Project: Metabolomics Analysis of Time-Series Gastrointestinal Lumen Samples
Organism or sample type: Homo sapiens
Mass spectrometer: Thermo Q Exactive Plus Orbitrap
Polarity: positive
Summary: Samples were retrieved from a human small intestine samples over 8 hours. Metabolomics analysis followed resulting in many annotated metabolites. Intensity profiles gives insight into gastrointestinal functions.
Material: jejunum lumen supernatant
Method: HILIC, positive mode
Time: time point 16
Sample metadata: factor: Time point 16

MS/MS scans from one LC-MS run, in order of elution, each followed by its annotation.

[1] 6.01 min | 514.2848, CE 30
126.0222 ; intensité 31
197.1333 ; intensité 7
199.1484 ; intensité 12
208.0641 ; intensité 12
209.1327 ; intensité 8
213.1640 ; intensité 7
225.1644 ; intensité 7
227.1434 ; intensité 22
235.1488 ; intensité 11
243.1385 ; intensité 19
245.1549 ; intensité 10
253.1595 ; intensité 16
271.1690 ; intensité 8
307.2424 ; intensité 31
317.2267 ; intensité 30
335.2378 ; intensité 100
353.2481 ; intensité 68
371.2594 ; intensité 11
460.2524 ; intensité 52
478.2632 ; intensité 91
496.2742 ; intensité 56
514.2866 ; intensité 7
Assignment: Composition C26H44NO7S+; not identified further. (p = 1.00).
Annotated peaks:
- 514.2866 = C26H44NO7S+ (precursor)
- 496.2742 = C26H42NO6S+ (H2O lost)
- 478.2632 = C26H40NO5S+ (2 H2O lost)
- 460.2524 = C26H38NO4S+ (3 H2O lost)
- 371.2594 = C24H35O3+ (C2H9NO4S lost)
- 353.2481 = C24H33O2+ (C2H11NO5S lost)
- 335.2378 = C24H31O+ (C2H13NO6S lost)
- 317.2267 = C24H29+ (C2H15NO7S lost)
- 307.2424 = C23H31+
- 271.1690 = C18H23O2+
- 253.1595 = C18H21O+
- 245.1549 = C16H21O2+
- 243.1385 = C16H19O2+
- 235.1488 = C18H19+
- 227.1434 = C16H19O+
- 225.1644 = C17H21+
- 213.1640 = C16H21+
- 209.1327 = C16H17+
- 208.0641 = C7H14NO4S+
- 199.1484 = C15H19+
- 197.1333 = C15H17+
- 126.0222 = C2H8NO3S+

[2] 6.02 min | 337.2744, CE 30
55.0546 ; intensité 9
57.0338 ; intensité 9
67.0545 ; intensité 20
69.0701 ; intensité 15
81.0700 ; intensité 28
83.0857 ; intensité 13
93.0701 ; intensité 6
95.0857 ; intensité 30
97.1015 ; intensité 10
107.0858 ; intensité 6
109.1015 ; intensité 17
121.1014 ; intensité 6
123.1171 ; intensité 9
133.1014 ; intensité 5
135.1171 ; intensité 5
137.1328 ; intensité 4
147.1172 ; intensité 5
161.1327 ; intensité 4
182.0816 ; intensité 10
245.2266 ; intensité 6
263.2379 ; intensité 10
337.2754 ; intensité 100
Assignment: Composition C21H37O3+; not identified further. (p = 1.00).
Annotated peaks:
- 337.2754 = C21H37O3+ (precursor)
- 263.2379 = C18H31O+ (C3H6O2 lost)
- 245.2266 = C18H29+ (C3H8O3 lost)
- 161.1327 = C12H17+ (C9H20O3 lost)
- 147.1172 = C11H15+ (C10H22O3 lost)
- 137.1328 = C10H17+
- 135.1171 = C10H15+
- 133.1014 = C10H13+
- 123.1171 = C9H15+
- 121.1014 = C9H13+
- 109.1015 = C8H13+
- 107.0858 = C8H11+
- 97.1015 = C7H13+
- 95.0857 = C7H11+
- 93.0701 = C7H9+
- 83.0857 = C6H11+
- 81.0700 = C6H9+
- 69.0701 = C5H9+
- 67.0545 = C5H7+
- 57.0338 = C3H5O+
- 55.0546 = C4H7+

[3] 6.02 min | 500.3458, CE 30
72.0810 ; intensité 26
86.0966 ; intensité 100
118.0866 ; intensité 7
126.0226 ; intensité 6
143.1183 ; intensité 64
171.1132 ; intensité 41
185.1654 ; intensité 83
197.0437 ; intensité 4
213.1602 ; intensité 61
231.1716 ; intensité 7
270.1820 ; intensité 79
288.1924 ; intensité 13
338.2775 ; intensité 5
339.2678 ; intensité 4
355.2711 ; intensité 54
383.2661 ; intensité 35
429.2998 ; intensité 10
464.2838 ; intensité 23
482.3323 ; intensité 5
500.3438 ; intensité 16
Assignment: Likely formula C24H45N5O6 ([M+H]+, ion C24H46N5O6+). (p = 0.99).
Annotated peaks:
- 500.3438 = C24H46N5O6+ (precursor)
- 383.2661 = C19H35N4O4+ (C5H11NO2 lost)
- 355.2711 = C18H35N4O3+ (C6H11NO3 lost)
- 338.2775 = C14H36N5O4+ (C10H10O2 lost)
- 288.1924 = C13H26N3O4+
- 270.1820 = C13H24N3O3+
- 231.1716 = C11H23N2O3+
- 213.1602 = C11H21N2O2+
- 185.1654 = C10H21N2O+
- 171.1132 = C8H15N2O2+
- 143.1183 = C7H15N2O+
- 118.0866 = C5H12NO2+
- 86.0966 = C5H12N+
- 72.0810 = C4H10N+

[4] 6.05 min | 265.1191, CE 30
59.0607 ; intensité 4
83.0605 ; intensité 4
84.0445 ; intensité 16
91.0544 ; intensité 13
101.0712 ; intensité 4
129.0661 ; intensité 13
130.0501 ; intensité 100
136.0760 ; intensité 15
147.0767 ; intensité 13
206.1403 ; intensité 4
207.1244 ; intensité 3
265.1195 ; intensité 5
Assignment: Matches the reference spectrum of Phenylacetylglutamine. Formula C13H16N2O4, ion [M+H]+, structure NC(=O)CCC(NC(=O)Cc1ccccc1)C(=O)O. No standard was run, so an isomer is possible.
Annotated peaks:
- 265.1195 = C13H17N2O4+ (precursor)
- 147.0767 = C5H11N2O3+ (C8H6O lost)
- 136.0760 = C8H10NO+ (C5H7NO3 lost)
- 130.0501 = C5H8NO3+ (C8H9NO lost)
- 129.0661 = C5H9N2O2+ (C8H8O2 lost)
- 101.0712 = C4H9N2O+ (C9H8O3 lost)
- 91.0544 = C7H7+ benzyl/tropylium
- 84.0445 = C4H6NO+ (C9H11NO3 lost)
- 83.0605 = C4H7N2+ (C9H10O4 lost)

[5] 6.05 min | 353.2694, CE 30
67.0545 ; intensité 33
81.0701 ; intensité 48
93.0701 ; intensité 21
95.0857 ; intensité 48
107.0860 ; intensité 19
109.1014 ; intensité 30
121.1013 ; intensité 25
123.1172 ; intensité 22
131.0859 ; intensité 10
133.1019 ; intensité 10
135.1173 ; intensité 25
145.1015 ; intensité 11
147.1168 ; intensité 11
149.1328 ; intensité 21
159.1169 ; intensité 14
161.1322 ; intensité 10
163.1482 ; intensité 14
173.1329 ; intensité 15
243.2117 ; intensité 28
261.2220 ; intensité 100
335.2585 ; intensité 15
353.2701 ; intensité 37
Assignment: Composition C21H37O4+; not identified further. (p = 1.00).
Annotated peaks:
- 353.2701 = C21H37O4+ (precursor)
- 335.2585 = C21H35O3+ (H2O lost)
- 261.2220 = C18H29O+ (C3H8O3 lost)
- 243.2117 = C18H27+ (C3H10O4 lost)
- 173.1329 = C13H17+ (C8H20O4 lost)
- 163.1482 = C12H19+ (C9H18O4 lost)
- 161.1322 = C12H17+ (C9H20O4 lost)
- 159.1169 = C12H15+ (C9H22O4 lost)
- 149.1328 = C11H17+
- 147.1168 = C11H15+
- 145.1015 = C11H13+
- 135.1173 = C10H15+
- 133.1019 = C10H13+
- 131.0859 = C10H11+
- 123.1172 = C9H15+
- 121.1013 = C9H13+
- 109.1014 = C8H13+
- 107.0860 = C8H11+
- 95.0857 = C7H11+
- 93.0701 = C7H9+
- 81.0701 = C6H9+
- 67.0545 = C5H7+

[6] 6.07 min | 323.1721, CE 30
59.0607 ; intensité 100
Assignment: Composition C15H23N4O4+; not identified further. This ion alone may not settle the call. (p = 0.95).
Annotated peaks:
- 59.0607 = C2H7N2+

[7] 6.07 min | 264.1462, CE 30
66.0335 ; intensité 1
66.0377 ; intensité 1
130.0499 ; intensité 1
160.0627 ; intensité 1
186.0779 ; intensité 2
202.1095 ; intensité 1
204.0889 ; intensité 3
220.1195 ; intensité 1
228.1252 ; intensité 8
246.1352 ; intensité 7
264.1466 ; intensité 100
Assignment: Formula C12H17N5O2 ([M+H]+), rings plus double bonds: 7. No structure assigned.
Annotated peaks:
- 264.1466 = C12H18N5O2+ (precursor)
- 246.1352 = C12H16N5O+ (H2O lost)
- 228.1252 = C12H14N5+ (2 H2O lost)
- 220.1195 = C10H14N5O+ (C2H4O lost)
- 204.0889 = C9H10N5O+ (C3H8O lost)
- 202.1095 = C10H12N5+ (C2H6O2 lost)
- 186.0779 = C9H8N5+ (C3H10O2 lost)
- 160.0627 = C7H6N5+ (C5H12O2 lost)
- 66.0335 = C4H4N+ (C8H14N4O2 lost)

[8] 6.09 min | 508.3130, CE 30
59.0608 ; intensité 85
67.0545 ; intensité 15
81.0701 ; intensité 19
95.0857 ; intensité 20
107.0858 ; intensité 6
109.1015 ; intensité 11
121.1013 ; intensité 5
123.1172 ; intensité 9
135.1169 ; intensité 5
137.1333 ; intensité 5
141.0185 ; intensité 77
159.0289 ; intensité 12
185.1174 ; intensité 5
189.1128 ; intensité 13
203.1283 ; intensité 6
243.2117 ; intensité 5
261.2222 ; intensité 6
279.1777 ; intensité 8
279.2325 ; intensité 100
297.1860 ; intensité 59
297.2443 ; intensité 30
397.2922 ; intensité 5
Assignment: Likely formula C24H42O10 ([M+NH4]+, ion C24H46NO10+). (p = 0.95).
Annotated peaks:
- 279.2325 = C18H31O2+
- 261.2222 = C18H29O+
- 243.2117 = C18H27+
- 203.1283 = C10H19O4+
- 189.1128 = C9H17O4+
- 185.1174 = C10H17O3+
- 159.0289 = C6H7O5+
- 141.0185 = C6H5O4+
- 137.1333 = C10H17+
- 135.1169 = C10H15+
- 123.1172 = C9H15+
- 121.1013 = C9H13+
- 109.1015 = C8H13+
- 107.0858 = C8H11+
- 95.0857 = C7H11+
- 81.0701 = C6H9+
- 67.0545 = C5H7+
Possible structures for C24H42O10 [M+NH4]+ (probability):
- 12-O-Glucuronoside-13-hydroxyoctadec-9Z-enoate, CCCCCC(OC1OC(C(=O)O)C(O)C(O)C1O)C(O)CC=CCCCCCCCC(=O)O (0.09)
- 9-Hydroxy-10-O-glucuronoside-12Z-octadecenoate, CCCCCC=CCC(OC1OC(C(=O)O)C(O)C(O)C1O)C(O)CCCCCCCC(=O)O (0.07)
- 12-Hydroxy-13-O-glucuronoside-octadec-9Z-enoate, CCCCCC(O)C(CC=CCCCCCCCC(=O)O)OC1OC(C(=O)O)C(O)C(O)C1O (0.05)
- 10-Hydroxy-octadec-12Z-enoate-9-glucuronide, CCCCCC=CCC(O)C(CCCCCCCC(=O)O)OC1OC(C(=O)O)C(O)C(O)C1O (0.03)
- something else (0.76)

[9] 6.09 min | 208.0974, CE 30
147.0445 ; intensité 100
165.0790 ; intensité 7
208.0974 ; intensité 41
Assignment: Composition C11H14NO3+; not identified further. (p = 0.99).
Annotated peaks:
- 208.0974 = C11H14NO3+ (precursor)
- 147.0445 = C9H7O2+ (C2H7NO lost)

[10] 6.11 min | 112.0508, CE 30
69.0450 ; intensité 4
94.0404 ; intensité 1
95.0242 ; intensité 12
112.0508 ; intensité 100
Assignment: Composition C4H6N3O+; not identified further. Class: Diazines. May be an in-source fragment. (p = 1.00).
Annotated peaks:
- 112.0508 = C4H6N3O+ (precursor)
- 95.0242 = C4H3N2O+ (NH3 lost)
- 94.0404 = C4H4N3+ (H2O lost)
- 69.0450 = C3H5N2+ (HNCO lost)

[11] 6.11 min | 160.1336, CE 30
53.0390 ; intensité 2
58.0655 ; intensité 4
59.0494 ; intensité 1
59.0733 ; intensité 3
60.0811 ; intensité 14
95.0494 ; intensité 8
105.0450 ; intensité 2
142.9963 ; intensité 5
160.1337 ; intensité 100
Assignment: Composition C8H18NO2+; not identified further. (p = 1.00).
Annotated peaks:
- 160.1337 = C8H18NO2+ (precursor)
- 60.0811 = C3H10N+ (C5H8O2 lost)
- 59.0494 = C3H7O+ (C5H11NO lost)
- 58.0655 = C3H8N+ (C5H10O2 lost)
- 53.0390 = C4H5+ (C4H13NO2 lost)

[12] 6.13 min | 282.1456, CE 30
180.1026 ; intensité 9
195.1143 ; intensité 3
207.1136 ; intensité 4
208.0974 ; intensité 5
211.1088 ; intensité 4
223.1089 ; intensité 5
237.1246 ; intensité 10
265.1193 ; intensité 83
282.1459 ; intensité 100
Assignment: Composition C13H20N3O4+; not identified further. (p = 0.99).
Annotated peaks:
- 282.1459 = C13H20N3O4+ (precursor)
- 265.1193 = C13H17N2O4+ (NH3 lost)
- 237.1246 = C12H17N2O3+ (CH3NO lost)
- 223.1089 = C11H15N2O3+ (C2H5NO lost)
- 211.1088 = C10H15N2O3+ (C3H5NO lost)
- 208.0974 = C11H14NO3+ (C2H6N2O lost)
- 207.1136 = C11H15N2O2+ (C2H5NO2 lost)
- 180.1026 = C10H14NO2+ (C3H6N2O2 lost)

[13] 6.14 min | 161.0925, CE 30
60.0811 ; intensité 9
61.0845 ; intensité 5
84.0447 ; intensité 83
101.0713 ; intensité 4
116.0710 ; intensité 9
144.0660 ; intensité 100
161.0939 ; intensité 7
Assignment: Composition C6H13N2O3+; not identified further. Class: Carboxylic acids and derivatives. (p = 1.00).
Annotated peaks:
- 161.0939 = C6H13N2O3+ (precursor)
- 144.0660 = C6H10NO3+ (NH3 lost)
- 116.0710 = C5H10NO2+ (CH3NO lost)
- 101.0713 = C4H9N2O+ (C2H4O2 lost)
- 84.0447 = C4H6NO+ (C2H7NO2 lost)
- 60.0811 = C3H10N+ (C3H3NO3 lost)

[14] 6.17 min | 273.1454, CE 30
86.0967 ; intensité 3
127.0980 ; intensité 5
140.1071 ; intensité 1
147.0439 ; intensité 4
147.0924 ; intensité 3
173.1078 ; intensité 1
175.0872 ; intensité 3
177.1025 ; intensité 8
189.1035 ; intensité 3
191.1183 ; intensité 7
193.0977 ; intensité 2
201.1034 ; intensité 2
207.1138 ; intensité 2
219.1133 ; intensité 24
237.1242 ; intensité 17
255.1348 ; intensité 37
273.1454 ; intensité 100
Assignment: Likely formula C12H20N2O5 ([M+H]+, ion C12H21N2O5+). Class: Diazines. (p = 0.97).
Annotated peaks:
- 273.1454 = C12H21N2O5+ (precursor)
- 255.1348 = C12H19N2O4+ (H2O lost)
- 237.1242 = C12H17N2O3+ (2 H2O lost)
- 219.1133 = C12H15N2O2+ (3 H2O lost)
- 207.1138 = C11H15N2O2+ (CH6O3 lost)
- 201.1034 = C12H13N2O+ (H8O4 lost)
- 193.0977 = C10H13N2O2+ (C2H8O3 lost)
- 191.1183 = C11H15N2O+ (CH6O4 lost)
- 189.1035 = C11H13N2O+ (CH8O4 lost)
- 177.1025 = C10H13N2O+ (C2H8O4 lost)
- 175.0872 = C10H11N2O+ (C2H10O4 lost)
- 147.0924 = C9H11N2+ (C3H10O5 lost)
- 147.0439 = C9H7O2+ (C3H14N2O3 lost)
- 86.0967 = C5H12N+ (C7H9NO5 lost)
Possible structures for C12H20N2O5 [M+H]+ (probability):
- 4-[5-(3,4-dihydroxybutyl)pyrazin-2-yl]butane-1,2,3-triol, OCC(O)CCc1cnc(CC(O)C(O)CO)cn1 (0.22)
- 1-[6-(4-hydroxybutyl)pyrazin-2-yl]butane-1,2,3,4-tetrol, OCCCCc1cncc(C(O)C(O)C(O)CO)n1 (0.06)
- 4-[6-(2,3-dihydroxybutyl)pyrazin-2-yl]butane-1,2,3-triol, CC(O)C(O)Cc1cncc(CC(O)C(O)CO)n1 (0.04)
- 4-[5-(2,3-dihydroxybutyl)pyrazin-2-yl]butane-1,2,3-triol, CC(O)C(O)Cc1cnc(CC(O)C(O)CO)cn1 (0.03)
- something else (0.65)

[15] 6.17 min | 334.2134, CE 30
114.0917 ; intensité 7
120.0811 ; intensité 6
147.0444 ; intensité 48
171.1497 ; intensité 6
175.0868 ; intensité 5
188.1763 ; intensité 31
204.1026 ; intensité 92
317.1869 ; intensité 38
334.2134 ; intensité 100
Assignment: Likely formula C18H27N3O3 ([M+H]+, ion C18H28N3O3+). (p = 0.94).
Annotated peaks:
- 334.2134 = C18H28N3O3+ (precursor)
- 317.1869 = C18H25N2O3+ (NH3 lost)
- 204.1026 = C12H14NO2+ (C6H14N2O lost)
- 188.1763 = C9H22N3O+ (C9H6O2 lost)
- 175.0868 = C10H11N2O+ (C8H17NO2 lost)
- 171.1497 = C9H19N2O+ (C9H9NO2 lost)
- 147.0444 = C9H7O2+ (C9H21N3O lost)
- 120.0811 = C8H10N+
- 114.0917 = C6H12NO+
Possible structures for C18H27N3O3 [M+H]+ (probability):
- CC(=O)NCCCCNCCCNC(=O)C=Cc1ccc(O)cc1 (in silico) (0.16)
- CC(=O)NCCCNCCCCNC(=O)C=Cc1ccc(O)cc1 (in silico) (0.08)
- something else (0.76)

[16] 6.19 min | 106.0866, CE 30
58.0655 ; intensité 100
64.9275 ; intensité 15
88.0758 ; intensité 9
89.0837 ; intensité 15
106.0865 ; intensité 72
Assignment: Likely formula C4H11NO2 ([M+H]+, ion C4H12NO2+). (p = 0.92).
Annotated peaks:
- 106.0865 = C4H12NO2+ (precursor)
- 88.0758 = C4H10NO+ (H2O lost)
- 58.0655 = C3H8N+ (CH4O2 lost)
Possible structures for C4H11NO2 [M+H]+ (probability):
- 2-hydroxy-N,N-dimethylethanamine oxide, C[N+](C)([O-])CCO (0.49)
- something else (0.51)

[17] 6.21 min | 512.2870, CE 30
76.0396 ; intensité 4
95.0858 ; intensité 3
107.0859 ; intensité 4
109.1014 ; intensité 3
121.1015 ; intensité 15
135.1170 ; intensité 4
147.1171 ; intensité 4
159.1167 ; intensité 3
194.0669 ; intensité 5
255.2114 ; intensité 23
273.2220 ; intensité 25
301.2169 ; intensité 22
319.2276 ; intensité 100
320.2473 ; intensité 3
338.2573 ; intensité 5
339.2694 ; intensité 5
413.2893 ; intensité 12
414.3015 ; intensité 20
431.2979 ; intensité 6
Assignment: Likely formula C26H38O9 ([M+NH4]+, ion C26H42NO9+). (p = 0.92).
Annotated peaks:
- 339.2694 = C24H35O+ (C2H7NO8 lost)
- 319.2276 = C20H31O3+ (C6H11NO6 lost)
- 301.2169 = C20H29O2+
- 273.2220 = C19H29O+
- 255.2114 = C19H27+
- 194.0669 = C6H12NO6+
- 147.1171 = C11H15+
- 121.1015 = C9H13+
- 107.0859 = C8H11+

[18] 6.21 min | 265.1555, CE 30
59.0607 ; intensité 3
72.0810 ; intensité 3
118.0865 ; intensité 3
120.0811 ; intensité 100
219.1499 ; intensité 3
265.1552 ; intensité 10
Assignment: Composition C14H21N2O3+; not identified further. Class: Carboxylic acids and derivatives. (p = 1.00).
Annotated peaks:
- 265.1552 = C14H21N2O3+ (precursor)
- 120.0811 = C8H10N+ (C6H11NO3 lost)

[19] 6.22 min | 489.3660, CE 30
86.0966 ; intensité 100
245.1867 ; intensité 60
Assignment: Composition C24H49N4O6+; not identified further. (p = 0.99).
Annotated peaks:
- 245.1867 = C12H25N2O3+
- 86.0966 = C5H12N+

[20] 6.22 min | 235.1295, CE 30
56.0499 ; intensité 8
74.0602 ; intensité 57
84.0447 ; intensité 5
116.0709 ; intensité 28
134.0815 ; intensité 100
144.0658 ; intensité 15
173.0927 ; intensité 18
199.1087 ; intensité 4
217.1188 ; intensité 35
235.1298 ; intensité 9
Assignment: Likely formula C9H18N2O5 ([M+H]+, ion C9H19N2O5+). (p = 0.99).
Annotated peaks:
- 235.1298 = C9H19N2O5+ (precursor)
- 217.1188 = C9H17N2O4+ (H2O lost)
- 173.0927 = C7H13N2O3+ (C2H6O2 lost)
- 144.0658 = C6H10NO3+ (C3H9NO2 lost)
- 134.0815 = C5H12NO3+ (C4H7NO2 lost)
- 116.0709 = C5H10NO2+ (C4H9NO3 lost)
- 84.0447 = C4H6NO+ (C5H13NO4 lost)
- 74.0602 = C3H8NO+ (C6H11NO4 lost)
- 56.0499 = C3H6N+ (C6H13NO5 lost)
Possible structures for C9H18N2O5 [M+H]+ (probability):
- COC(=O)C(NC(=O)C(N)C(C)O)C(C)O (in silico) (0.13)
- something else (0.87)
